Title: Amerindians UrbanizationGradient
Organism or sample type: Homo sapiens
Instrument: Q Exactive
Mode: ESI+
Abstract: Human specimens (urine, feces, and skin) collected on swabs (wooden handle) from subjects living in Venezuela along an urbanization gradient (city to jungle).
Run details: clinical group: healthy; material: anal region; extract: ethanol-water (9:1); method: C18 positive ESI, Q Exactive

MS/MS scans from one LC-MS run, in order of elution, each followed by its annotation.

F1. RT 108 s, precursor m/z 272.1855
58.0657 | 100 "C3H8N+"
272.1857 | 90 "C14H26NO4+ precursor"
123.1169 | 28 "C9H15+"
140.1435 | 10 "C9H18N+"
81.0701 | 9 "C6H9+"
84.0810 | 7 "C5H10N+"
115.0390 | 6 "C5H7O3+"
Interpretation: Likely formula C14H25NO4 ([M+H]+, ion C14H26NO4+). Class: Fatty Acyls.
Possible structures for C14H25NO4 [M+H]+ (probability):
- COC(=O)CCC(=O)OC1CC(C)(C)NC(C)(C)C1, p=25%
- CC1(C)CC(OC(=O)CCCC(=O)O)CC(C)(C)N1, p=23%
- CC(CC(=O)OC1CC(C)(C)NC(C)(C)C1)C(=O)O, p=4%
- not listed, p=48%

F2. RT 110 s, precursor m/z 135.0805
135.0806 | 100
107.0857 | 63 "C8H11+ (loss of CO)"
79.0546 | 48 "C6H7+ (loss of C3H4O)"
91.0544 | 27 "C7H7+ (loss of C2H4O)"
117.0700 | 25 "C9H9+ (loss of H2O)"
93.0701 | 24 "C7H9+ (loss of C2H2O)"
105.0701 | 18 "C8H9+ (loss of CH2O)"
55.0185 | 12 "C3H3O+ (loss of C6H8)"
109.0649 | 11 "C7H9O+ (loss of C2H2)"
107.0493 | 11 "C7H7O+ (loss of C2H4)"
115.0545 | 10
69.0339 | 8 "C4H5O+ (loss of C5H6)"
56.9653 | 7
73.0652 | 5
Interpretation: Ion formula C9H11O+; adduct and structure open.

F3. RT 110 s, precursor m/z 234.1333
139.0755 | 100 "C8H11O2+ (loss of C2H9NO3)"
111.0805 | 56 "C7H11O+"
157.0862 | 27 "C8H13O3+ (loss of C2H7NO2)"
193.1386 | 10
99.0442 | 10 "C5H7O2+"
152.0596 | 7
102.0914 | 6
217.1066 | 6 "C10H17O5+ (loss of NH3)"
202.1073 | 5 "C9H16NO4+ (loss of CH4O)"
143.0703 | 5 "C7H11O3+ (loss of C3H9NO2)"
97.0649 | 4 "C6H9O+"
143.0541 | 4
69.0703 | 4
93.0700 | 4
Interpretation: Likely formula C10H16O5 ([M+NH4]+, ion C10H20NO5+).

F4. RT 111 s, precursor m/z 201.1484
97.0649 | 100 "C6H9O+"
99.0805 | 78 "C6H11O+"
95.0856 | 65 "C7H11+"
71.0495 | 62 "C4H7O+"
183.1380 | 45 "C11H19O2+ (loss of H2O)"
73.0651 | 43 "C4H9O+"
99.0441 | 34 "C5H7O2+"
93.0700 | 31 "C7H9+"
81.0701 | 25 "C6H9+"
183.1023 | 23
137.1325 | 17 "C10H17+ (loss of CH2O2 + H2O)"
165.1275 | 16 "C11H17O+ (loss of 2 H2O)"
85.0650 | 15 "C5H9O+"
165.0914 | 15
Interpretation: Likely formula C11H20O3 ([M+H]+, ion C11H21O3+).

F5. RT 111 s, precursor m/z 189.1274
189.1275 | 100 "C13H17O+ precursor"
171.1169 | 62 "C13H15+ (loss of H2O)"
124.0839 | 42
156.0934 | 26 "C12H12+•"
147.1170 | 20 "C11H15+ (loss of C2H2O)"
145.1013 | 20 "C11H13+ (loss of C2H4O)"
152.0789 | 15
96.0890 | 14
159.1171 | 14 "C12H15+ (loss of CH2O)"
119.0857 | 12 "C9H11+ (loss of C4H6O)"
123.0805 | 12
153.0915 | 10
125.0961 | 9
95.0856 | 9 "C7H11+ (loss of C6H6O)"
Interpretation: Ion formula C13H17O+; adduct and structure open.

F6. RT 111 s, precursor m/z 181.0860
163.0756 | 100 "C10H11O2+ (loss of H2O)"
135.0805 | 56
181.0860 | 54 "C10H13O3+ precursor"
95.0492 | 31 "C6H7O+ (loss of C4H6O2)"
99.0442 | 31 "C5H7O2+ (loss of C5H6O)"
93.0700 | 19 "C7H9+ (loss of C3H4O3)"
107.0857 | 16 "C8H11+ (loss of C2H2O3)"
123.0805 | 16
121.0649 | 15 "C8H9O+ (loss of C2H4O2)"
153.0911 | 12 "C9H13O2+ (loss of CO)"
111.0806 | 11 "C7H11O+ (loss of C3H2O2)"
121.1013 | 9
117.0700 | 8 "C9H9+ (loss of CH2O2 + H2O)"
139.0754 | 8 "C8H11O2+ (loss of C2H2O)"
Interpretation: Ion formula C10H13O3+; adduct and structure open.

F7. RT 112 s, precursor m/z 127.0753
81.0701 | 100 "C6H9+ (loss of CH2O2)"
109.0649 | 65 "C7H9O+ (loss of H2O)"
83.0494 | 44 "C5H7O+ (loss of C2H4O)"
127.0754 | 40 "C7H11O2+ precursor"
85.0286 | 21 "C4H5O2+ (loss of C3H6)"
84.9599 | 21
85.0650 | 20 "C5H9O+ (loss of C2H2O)"
79.0545 | 19 "C6H7+ (loss of CH4O2)"
99.0805 | 17 "C6H11O+ (loss of CO)"
109.1013 | 13
71.0495 | 11 "C4H7O+ (loss of C3H4O)"
67.0546 | 11 "C5H7+ (loss of C2H4O2)"
57.0341 | 10 "C3H5O+ (loss of C4H6O)"
81.0338 | 9 "C5H5O+ (loss of C2H6O)"
Interpretation: Ion formula C7H11O2+; adduct and structure open. Possibly formed in the source.

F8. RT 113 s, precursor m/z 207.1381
149.0963 | 100
207.1381 | 92 "C13H19O2+ precursor"
85.0286 | 69 "C4H5O2+"
123.1169 | 63 "C9H15+ (loss of C4H4O2)"
147.1169 | 31 "C11H15+ (loss of C2H4O2)"
107.0856 | 27 "C8H11+"
189.1275 | 25 "C13H17O+ (loss of H2O)"
119.0856 | 22 "C9H11+ (loss of C4H8O2)"
105.0700 | 19 "C8H9+"
171.1016 | 16
143.1068 | 16 "C8H15O2+ (loss of C5H4)"
109.1013 | 15 "C8H13+ (loss of C5H6O2)"
145.1012 | 14 "C11H13+ (loss of C2H6O2)"
123.0805 | 14
Interpretation: Ion formula C13H19O2+; adduct and structure open.

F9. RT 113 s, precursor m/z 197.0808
151.0391 | 100 "C8H7O3+ (loss of C2H6O)"
179.0704 | 36 "C10H11O3+ (loss of H2O)"
125.0598 | 31 "C7H9O2+ (loss of C3H4O2)"
73.0287 | 30 "C3H5O2+"
70.0655 | 17
197.0808 | 13 "C10H13O4+ precursor"
112.0870 | 10
179.1061 | 7
137.0962 | 6
151.0749 | 6 "C9H11O2+ (loss of CH2O2)"
99.0441 | 4 "C5H7O2+ (loss of C5H6O2)"
151.1118 | 4
133.1013 | 3
119.0855 | 3
Interpretation: Formula only (level 4): ion C10H13O4+; adduct uncertain.

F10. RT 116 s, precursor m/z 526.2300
211.0755 | 100 "C14H11O2+"
311.1272 | 43
253.0860 | 23 "C16H13O3+"
275.1062 | 19 "C19H15O2+"
293.1169 | 18
225.0915 | 12 "C15H13O2+"
251.1046 | 11
347.1493 | 9 "C19H23O6+"
269.1162 | 7 "C17H17O3+"
267.1233 | 6 "C14H19O5+"
257.0963 | 6 "C19H13O+"
140.0682 | 5
281.1350 | 5
195.1015 | 4 "C11H15O3+"
Interpretation: Likely formula C25H32O11 ([M+NH4]+, ion C25H36NO11+). Class: Diarylheptanoids.

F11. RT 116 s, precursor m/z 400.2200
85.0286 | 100 "C4H5O2+"
145.0497 | 90 "C6H9O4+"
127.0390 | 42 "C6H7O3+"
97.0285 | 36 "C5H5O2+"
133.0495 | 24 "C5H9O4+"
115.0391 | 21 "C5H7O3+"
163.0603 | 20 "C6H11O5+"
73.0288 | 14 "C3H5O2+"
69.0338 | 11 "C4H5O+"
99.0439 | 9 "C5H7O2+"
57.0341 | 8 "C3H5O+"
91.0390 | 7 "C3H7O3+"
109.0285 | 7 "C6H5O2+"
87.0441 | 7 "C4H7O2+"
Interpretation: Likely formula C16H30O10 ([M+NH4]+, ion C16H34NO10+).
Possible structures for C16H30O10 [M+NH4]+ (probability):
- CC(C)CCOC1OC(COC2OCC(O)C(O)C2O)C(O)C(O)C1O, p=10%
- CCCCCOC1OC(COC2OCC(O)C(O)C2O)C(O)C(O)C1O (in silico), p=8%
- not listed, p=82%

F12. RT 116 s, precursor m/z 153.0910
95.0492 | 100 "C6H7O+ (loss of C3H6O)"
107.0856 | 13 "C8H11+ (loss of CH2O2)"
93.0700 | 10 "C7H9+ (loss of C2H4O2)"
135.0804 | 9
153.0911 | 7 "C9H13O2+ precursor"
79.0545 | 7 "C6H7+ (loss of C3H6O2)"
111.0805 | 7 "C7H11O+ (loss of C2H2O)"
125.0961 | 4
109.0648 | 3
96.0524 | 3
81.0701 | 3
111.0441 | 3
Interpretation: Ion formula C9H13O2+; adduct and structure open.

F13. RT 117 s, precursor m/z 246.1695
99.0441 | 100 "C5H7O2+"
211.1330 | 74 "C12H19O3+ (loss of H2O + NH3)"
153.0911 | 63 "C9H13O2+ (loss of C3H11NO2)"
95.0492 | 58 "C6H7O+"
167.1068 | 47 "C10H15O2+ (loss of C2H9NO2)"
169.1224 | 45 "C10H17O2+ (loss of C2H7NO2)"
81.0701 | 40 "C6H9+"
151.1119 | 39 "C10H15O+ (loss of C2H9NO3)"
209.1174 | 39
109.0649 | 34 "C7H9O+"
101.0598 | 27 "C5H9O2+"
135.0805 | 23
193.1224 | 19 "C12H17O2+ (loss of 2 H2O + NH3)"
163.1118 | 17 "C11H15O+ (loss of CH9NO3)"
Interpretation: Likely formula C12H20O4 ([M+NH4]+, ion C12H24NO4+).

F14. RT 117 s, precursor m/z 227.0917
181.0496 | 100 "C9H9O4+ (loss of C2H6O)"
155.0703 | 92 "C8H11O3+ (loss of C3H4O2)"
140.0468 | 48 "C7H8O3+•"
73.0287 | 43 "C3H5O2+"
209.0809 | 29 "C11H13O4+ (loss of H2O)"
227.0916 | 20 "C11H15O5+ precursor"
123.0440 | 12 "C7H7O2+"
123.0804 | 8
167.0703 | 8 "C9H11O3+ (loss of C2H4O2)"
167.1067 | 7
209.1161 | 7
95.0491 | 6 "C6H7O+"
55.0184 | 6 "C3H3O+"
125.0596 | 6 "C7H9O2+"
Interpretation: Likely formula C11H14O5 ([M+H]+, ion C11H15O5+). Class: Organooxygen compounds.
Possible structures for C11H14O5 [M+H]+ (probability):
- COc1cc(C(=O)CCO)cc(OC)c1O, p=44%
- COc1cc(C(=O)CCO)cc(CO)c1O, p=3%
- not listed, p=53%

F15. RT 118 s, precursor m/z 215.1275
155.1067 | 100 "C9H15O2+ (loss of C2H4O2)"
81.0701 | 94 "C6H9+"
127.1118 | 93 "C8H15O+ (loss of C3H4O3)"
179.1067 | 88 "C11H15O2+ (loss of 2 H2O)"
151.0755 | 81 "C9H11O2+ (loss of C2H8O2)"
197.1173 | 75 "C11H17O3+ (loss of H2O)"
95.0856 | 70 "C7H11+"
179.0705 | 70
151.1118 | 58 "C10H15O+ (loss of CH2O2 + H2O)"
123.0805 | 52
71.0495 | 50 "C4H7O+"
133.1012 | 46
109.0649 | 41 "C7H9O+"
181.0860 | 40 "C10H13O3+ (loss of CH6O)"
Interpretation: Ion formula C11H19O4+; adduct and structure open.

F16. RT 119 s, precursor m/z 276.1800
223.1331 | 100 "C13H19O3+ (loss of 2 H2O + NH3)"
241.1434 | 89 "C13H21O4+ (loss of H2O + NH3)"
205.1226 | 64 "C13H17O2+ (loss of H9NO3)"
99.0441 | 46 "C5H7O2+"
101.0598 | 39 "C5H9O2+"
241.1069 | 38
259.1535 | 36 "C13H23O5+ (loss of NH3)"
97.0649 | 35 "C6H9O+"
111.0805 | 31 "C7H11O+"
127.0754 | 29 "C7H11O2+"
163.1119 | 25 "C11H15O+"
211.1330 | 24 "C12H19O3+ (loss of CH7NO2)"
95.0492 | 23 "C6H7O+"
259.1175 | 23
Interpretation: Likely formula C13H22O5 ([M+NH4]+, ion C13H26NO5+).

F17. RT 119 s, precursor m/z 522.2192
127.0390 | 100 "C6H7O3+"
103.0390 | 66 "C4H7O3+"
145.0496 | 55 "C6H9O4+"
85.0286 | 55 "C4H5O2+"
181.0859 | 52 "C10H13O3+"
163.0602 | 36 "C6H11O5+"
199.0965 | 31 "C10H15O4+"
97.0286 | 18 "C5H5O2+"
265.1062 | 15 "C14H17O5+"
289.1082 | 14
99.0441 | 13 "C5H7O2+"
307.1191 | 11
109.0285 | 11 "C6H5O2+"
209.0811 | 10 "C11H13O4+"
Interpretation: Likely formula C22H32O13 ([M+NH4]+, ion C22H36NO13+).

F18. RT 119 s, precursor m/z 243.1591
95.0492 | 100 "C6H7O+"
123.0804 | 83
207.1381 | 75 "C13H19O2+ (loss of 2 H2O)"
149.0962 | 71
99.0441 | 55 "C5H7O2+"
153.0910 | 47 "C9H13O2+ (loss of C4H10O2)"
125.0961 | 40
109.0648 | 37 "C7H9O+"
107.0856 | 34 "C8H11+"
167.1067 | 31 "C10H15O2+ (loss of C3H8O2)"
109.1012 | 30 "C8H13+"
95.0856 | 28 "C7H11+"
81.0701 | 25 "C6H9+"
151.0755 | 22
Interpretation: Precursor ion composition C13H23O4+; no structure assigned.

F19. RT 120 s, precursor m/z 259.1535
223.1331 | 100 "C13H19O3+ (loss of 2 H2O)"
111.0805 | 81 "C7H11O+"
97.0649 | 80 "C6H9O+"
205.1226 | 79 "C13H17O2+ (loss of 3 H2O)"
101.0598 | 65 "C5H9O2+"
99.0442 | 56 "C5H7O2+"
139.0754 | 51 "C8H11O2+"
95.0492 | 47 "C6H7O+"
177.1275 | 43 "C12H17O+ (loss of CH6O4)"
163.1120 | 40 "C11H15O+ (loss of C2H8O4)"
241.1436 | 36 "C13H21O4+ (loss of H2O)"
149.0963 | 33
95.0856 | 31 "C7H11+"
127.0754 | 31 "C7H11O2+"
Interpretation: Ion formula C13H23O5+; adduct and structure open. May be an in-source fragment of F16.

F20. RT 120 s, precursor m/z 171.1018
107.0856 | 100 "C8H11+ (loss of CH2O2 + H2O)"
125.0962 | 96
153.0911 | 80 "C9H13O2+ (loss of H2O)"
111.0442 | 57 "C6H7O2+ (loss of C3H8O)"
93.0700 | 53 "C7H9+ (loss of C2H6O3)"
111.0805 | 51 "C7H11O+ (loss of C2H4O2)"
71.0495 | 50 "C4H7O+"
150.0621 | 44
79.0545 | 37 "C6H7+ (loss of C3H8O3)"
95.0492 | 36 "C6H7O+ (loss of C3H8O2)"
139.0391 | 36
135.0805 | 36
55.0548 | 32 "C4H7+"
159.0674 | 30
Interpretation: Ion formula C9H15O3+; adduct and structure open.

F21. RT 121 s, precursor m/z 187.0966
123.0804 | 100
95.0856 | 42 "C7H11+ (loss of C2H4O4)"
81.0700 | 28 "C6H9+"
151.0754 | 19 "C9H11O2+ (loss of 2 H2O)"
141.0909 | 16 "C8H13O2+ (loss of CH2O2)"
79.0544 | 14 "C6H7+"
105.0699 | 12 "C8H9+ (loss of CH6O4)"
169.0860 | 7 "C9H13O3+ (loss of H2O)"
187.0965 | 7 "C9H15O4+ precursor"
Interpretation: Ion formula C9H15O4+; adduct and structure open.

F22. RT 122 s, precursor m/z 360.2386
360.2385 | 100 "C18H34NO6+ precursor"
102.0914 | 71 "C5H12NO+"
146.1176 | 65 "C7H16NO2+"
123.1168 | 27 "C9H15+"
159.0654 | 25 "C7H11O4+"
260.1493 | 12 "C12H22NO5+"
62.0605 | 10 "C2H8NO+"
81.0701 | 9 "C6H9+"
99.0441 | 9 "C5H7O2+"
106.0864 | 8 "C4H12NO2+"
197.1173 | 8 "C11H17O3+"
84.0809 | 6 "C5H10N+"
115.0391 | 6 "C5H7O3+"
220.1185 | 5 "C9H18NO5+"
Interpretation: Likely formula C18H33NO6 ([M+H]+, ion C18H34NO6+).
Possible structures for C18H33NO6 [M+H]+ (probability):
- COC(=O)CCC(=O)OC1CC(C)(C)N(OCC(C)(C)O)C(C)(C)C1, p=4%
- CC(C)(O)CON1C(C)(C)CC(OC(=O)CCCC(=O)O)CC1(C)C, p=3%
- CC1(C)CC(O)CC(C)(C)N1CCOCCOC(=O)CCCC(=O)O (in silico), p=3%
- not listed, p=90%

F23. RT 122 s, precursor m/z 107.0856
91.0543 | 100 "C7H7+ (loss of CH4)"
79.0545 | 96 "C6H7+ (loss of C2H4)"
107.0856 | 92 "C8H11+ precursor"
105.0700 | 41
65.0390 | 8 "C5H5+ (loss of C3H6)"
95.0492 | 8
67.0546 | 7 "C5H7+ (loss of C3H4)"
Interpretation: Ion formula C8H11+; adduct and structure open.

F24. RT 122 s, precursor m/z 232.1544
179.1069 | 100 "C11H15O2+ (loss of 2 H2O + NH3)"
197.1174 | 84 "C11H17O3+ (loss of H2O + NH3)"
151.1120 | 55 "C10H15O+ (loss of CH7NO3)"
215.1280 | 42 "C11H19O4+ (loss of NH3)"
133.1013 | 32
173.1176 | 30 "C9H17O3+ (loss of C2H5NO)"
137.0962 | 25 "C9H13O+ (loss of C2H9NO3)"
119.0857 | 19 "C9H11+"
107.0856 | 18 "C8H11+"
111.0805 | 16 "C7H11O+"
101.0598 | 14 "C5H9O2+"
129.0547 | 14 "C6H9O3+"
173.0964 | 14
161.0963 | 13 "C11H13O+ (loss of H9NO3)"
Interpretation: Ion formula C11H22NO4+; adduct and structure open.

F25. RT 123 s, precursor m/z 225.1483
123.0805 | 100
149.0962 | 78
99.0441 | 76 "C5H7O2+"
207.1365 | 70
121.1012 | 69
119.0856 | 56 "C9H11+"
107.0856 | 48 "C8H11+"
161.1327 | 45 "C12H17+ (loss of CH2O2 + H2O)"
139.0754 | 43
109.0649 | 37 "C7H9O+"
95.0492 | 35 "C6H7O+"
165.1276 | 34 "C11H17O+ (loss of C2H4O2)"
143.1068 | 31
125.0962 | 31
Interpretation: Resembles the [M+H]+ spectrum of 7-methylidene-10-oxo-4-propan-2-ylundec-5-enoic acid (C=C(C=CC(CCC(=O)O)C(C)C)CCC(C)=O, m/z 253.1798); the precursor differs by -C2H4. Likely C13H20O3, observed as [M+H]+. The link is tentative.

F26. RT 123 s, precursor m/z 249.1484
169.1225 | 100 "C10H17O2+ (loss of C5H4O)"
109.0649 | 82 "C7H9O+"
123.0806 | 75
209.0790 | 74
99.0441 | 71 "C5H7O2+"
93.0699 | 65 "C7H9+"
233.1170 | 62 "C14H17O3+ (loss of CH4)"
111.0805 | 61 "C7H11O+"
85.0650 | 61 "C5H9O+"
133.1014 | 55
145.1013 | 53 "C11H13+"
135.0805 | 52
81.0701 | 50 "C6H9+"
191.1068 | 48 "C12H15O2+ (loss of C3H6O)"
Interpretation: Likely formula C15H20O3 ([M+H]+, ion C15H21O3+).

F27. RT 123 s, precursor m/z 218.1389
183.1018 | 100 "C10H15O3+ (loss of H2O + NH3)"
165.0912 | 28 "C10H13O2+ (loss of 2 H2O + NH3)"
99.0442 | 27 "C5H7O2+"
155.1068 | 16 "C9H15O2+ (loss of CH5NO2)"
123.0806 | 11
95.0493 | 11 "C6H7O+"
127.0755 | 9 "C7H11O2+ (loss of C3H9NO2)"
137.0962 | 9 "C9H13O+ (loss of CH7NO3)"
141.0911 | 9 "C8H13O2+ (loss of C2H7NO2)"
155.0707 | 7 "C8H11O3+ (loss of C2H9NO)"
93.0700 | 7 "C7H9+"
119.0858 | 7 "C9H11+ (loss of CH9NO4)"
153.0913 | 6 "C9H13O2+ (loss of CH7NO2)"
95.0857 | 6 "C7H11+"
Interpretation: Likely formula C10H16O4 ([M+NH4]+, ion C10H20NO4+).
Possible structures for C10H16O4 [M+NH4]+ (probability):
- 6,9-dioxo-decanoic acid, CC(=O)CCC(=O)CCCCC(=O)O, p=17%
- not listed, p=83%

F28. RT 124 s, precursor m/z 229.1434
153.0911 | 100 "C9H13O2+ (loss of C3H8O2)"
99.0442 | 85 "C5H7O2+"
193.1224 | 67 "C12H17O2+ (loss of 2 H2O)"
165.0912 | 52 "C10H13O2+ (loss of C2H8O2)"
123.0805 | 45
95.0492 | 45 "C6H7O+"
95.0856 | 45 "C7H11+"
109.0649 | 44 "C7H9O+"
125.0598 | 41 "C7H9O2+"
195.1017 | 39 "C11H15O3+ (loss of CH6O)"
81.0701 | 36 "C6H9+"
211.1332 | 34 "C12H19O3+ (loss of H2O)"
133.1012 | 34
151.1120 | 33 "C10H15O+ (loss of C2H6O3)"
Interpretation: Likely formula C12H20O4 ([M+H]+, ion C12H21O4+).

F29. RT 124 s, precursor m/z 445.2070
265.1432 | 100 "C15H21O4+"
193.0859 | 24 "C11H13O3+"
247.1328 | 22 "C15H19O3+"
111.0441 | 16 "C6H7O2+"
175.0754 | 11 "C11H11O2+"
199.1117 | 9 "C14H15O+"
217.1226 | 9 "C14H17O2+"
187.1118 | 8 "C13H15O+"
159.1169 | 7 "C12H15+"
159.0806 | 7 "C11H11O+"
147.0804 | 7 "C10H11O+"
229.1223 | 6 "C15H17O2+"
211.1118 | 6 "C15H15O+"
95.0492 | 6 "C6H7O+"
Interpretation: [M+H]+ of C21H32O10; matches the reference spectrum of CC(C=CC1(O)C2(C)COC1(C)CC(OC1OC(CO)C(O)C(O)C1O)C2)=CC(=O)O. Isomers are not excluded.

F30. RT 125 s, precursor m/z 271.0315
156.0114 | 100 "C6H6NO2S+ (*S(=O)(=O)c1ccc(N)cc1)"
108.0444 | 32 "C6H6NO+"
92.0495 | 17 "C6H6N+ (*c1ccc(N)cc1)"
271.0316 | 10 "C9H11N4O2S2+ precursor"
68.0498 | 3
Interpretation: C9H10N4O2S2, seen as [M+H]+. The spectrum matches sulfamethizole, Cc1nnc(NS(=O)(=O)c2ccc(N)cc2)s1 (MSI level 2). (Benzenoids > Benzene and substituted derivatives)

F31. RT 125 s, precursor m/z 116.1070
116.1070 | 100 "C6H14NO+ precursor"
74.0603 | 22 "C3H8NO+ (loss of C3H6)"
71.0859 | 15 "C5H11+ (loss of CH3NO)"
88.0758 | 15 "C4H10NO+ (loss of C2H4)"
99.0805 | 3 "C6H11O+ (loss of NH3)"
57.0704 | 2 "C4H9+ (loss of C2H5NO)"
86.0602 | 2 "C4H8NO+ (loss of C2H6)"
57.0340 | 2 "C3H5O+ (loss of C3H9N)"
71.0495 | 1 "C4H7O+ (loss of C2H7N)"
69.0703 | 1 "C5H9+ (loss of CH5NO)"
56.9653 | 1
Interpretation: Ion formula C6H14NO+; adduct and structure open. Class: Fatty Acyls.

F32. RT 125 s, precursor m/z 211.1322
99.0441 | 100 "C5H7O2+"
153.0911 | 79 "C9H13O2+ (loss of C3H6O)"
109.0649 | 47 "C7H9O+"
133.1012 | 44
135.0805 | 32
193.1219 | 31 "C12H17O2+ (loss of H2O)"
151.1119 | 27 "C10H15O+ (loss of C2H4O2)"
93.0700 | 24 "C7H9+"
95.0492 | 24 "C6H7O+"
83.0857 | 24 "C6H11+"
193.0845 | 23
123.0804 | 23
71.0495 | 22 "C4H7O+"
107.0856 | 20 "C8H11+"
Interpretation: Ion formula C12H19O3+; adduct and structure open.

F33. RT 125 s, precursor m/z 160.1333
62.0605 | 100 "C2H8NO+ (loss of C6H10O)"
71.0859 | 34 "C5H11+ (loss of C3H7NO2)"
99.0805 | 23 "C6H11O+ (loss of C2H7NO)"
143.1068 | 19 "C8H15O2+ (loss of NH3)"
142.1228 | 7 "C8H16NO+ (loss of H2O)"
160.1332 | 6 "C8H18NO2+ precursor"
97.0649 | 5 "C6H9O+ (loss of C2H9NO)"
Interpretation: Ion formula C8H18NO2+; adduct and structure open. Class: Organonitrogen compounds.
